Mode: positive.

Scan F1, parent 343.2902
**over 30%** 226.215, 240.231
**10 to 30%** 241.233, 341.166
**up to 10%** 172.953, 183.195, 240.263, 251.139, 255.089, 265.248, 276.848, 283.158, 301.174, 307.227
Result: Ion formula C19H39N2O3+; adduct and structure open. Confidence 0.93. Retention 281 s.
Peak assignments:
m/z 226.215 C14H28NO+
m/z 240.231 C15H30NO+

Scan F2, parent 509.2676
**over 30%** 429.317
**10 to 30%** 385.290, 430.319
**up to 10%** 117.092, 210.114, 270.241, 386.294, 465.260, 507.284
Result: C22H46NaO9S+; most likely C22H46O9S as [M+Na]+. No structure assigned. Confidence 0.90. Retention 351 s.
Possible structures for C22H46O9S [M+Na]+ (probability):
C12-alkyl-5-ethoxy-sulfate, CCCCCCCCCCCCOCCOCCOCCOCCOCCOS(=O)(=O)O (0.43)
other (0.57)
Peak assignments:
m/z 385.290 C20H42NaO5+
m/z 429.317 C22H46NaO6+ (SO3 lost)

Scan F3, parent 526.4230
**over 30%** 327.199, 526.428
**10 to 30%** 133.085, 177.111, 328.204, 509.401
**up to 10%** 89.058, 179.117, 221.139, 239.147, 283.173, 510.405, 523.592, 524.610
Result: Ion formula C27H60NO8+; adduct and structure open. Confidence 0.96. Retention 416 s.
Peak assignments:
m/z 239.147 C10H23O6+
m/z 283.173 C12H27O7+
m/z 327.199 C14H31O8+
m/z 509.401 C27H57O8+ (NH3 lost)
m/z 526.428 C27H60NO8+ precursor

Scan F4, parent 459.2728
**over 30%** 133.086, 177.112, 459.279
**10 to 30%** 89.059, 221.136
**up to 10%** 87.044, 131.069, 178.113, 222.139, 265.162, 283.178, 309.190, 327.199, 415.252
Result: decaethylene glycol, OCCOCCOCCOCCOCCOCCOCCOCCOCCOCCO; C20H42O11, [M+H]+. No standard was run. Class: Organooxygen compounds. Confidence 0.94. Retention 162 s.
Possible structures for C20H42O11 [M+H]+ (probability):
decaethylene glycol, OCCOCCOCCOCCOCCOCCOCCOCCOCCOCCO (0.94)
other (0.06)
Peak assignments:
m/z 87.044 C4H7O2+
m/z 89.059 C4H9O2+
m/z 131.069 C6H11O3+
m/z 133.086 C6H13O3+
m/z 177.112 C8H17O4+
m/z 221.136 C10H21O5+
m/z 265.162 C12H25O6+
m/z 283.178 C12H27O7+
m/z 309.190 C14H29O7+
m/z 327.199 C14H31O8+
m/z 415.252 C18H39O10+ (C2H4O lost)
m/z 459.279 C20H43O11+ precursor

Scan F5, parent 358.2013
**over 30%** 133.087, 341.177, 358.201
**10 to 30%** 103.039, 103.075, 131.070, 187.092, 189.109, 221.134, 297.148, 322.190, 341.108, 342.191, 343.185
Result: Best ion formula, uncertain: C21H28NO4+. Confidence 0.61. Retention 139 s.
Peak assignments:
m/z 103.039 C4H7O3+
m/z 103.075 C5H11O2+
m/z 131.070 C6H11O3+
m/z 221.134 C17H17+
m/z 297.148 C19H21O3+ (C2H7NO lost)
m/z 341.177 C21H25O4+ (NH3 lost)
m/z 358.201 C21H28NO4+ precursor

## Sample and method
Source: Homo sapiens
Mass spectrometer: maXis
Preparation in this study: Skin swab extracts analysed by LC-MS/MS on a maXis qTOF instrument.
Run details: material: skin swab extract
Dataset: skin swabs
Tags: skin swabs, lesions
Accession: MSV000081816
